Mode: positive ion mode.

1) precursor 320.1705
DOMINANT, > 50 %: 112.112 [C7H14N+],158.118 [C8H16NO2+]. INTERMEDIATE, 10–50 %: 154.123 [C9H16NO+],200.129 [C10H18NO3+],85.029 [C4H5O2+],302.160 [C14H24NO6+],284.150 [C14H22NO5+],256.154 [C13H22NO4+],95.085 [C7H11+],126.128 [C8H16N+],155.126,84.081 [C5H10N+],118.050 [C4H8NO3+]. MINOR, ≤ 10 %: 201.132,320.171 [C14H26NO7+ precursor],172.133 [C9H18NO2+],257.126,97.029 [C5H5O2+].
-> Ion C14H26NO7+, likely [M+H]+ of C14H25NO7; structure open. Confidence 0.82. Retention time: 1.4 min.

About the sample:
Source: Homo sapiens
MS platform: Q Exactive
Study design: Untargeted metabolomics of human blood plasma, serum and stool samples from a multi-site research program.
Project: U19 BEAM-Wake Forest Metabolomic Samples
Keywords: Serum, Plasma, Fecal
Accession: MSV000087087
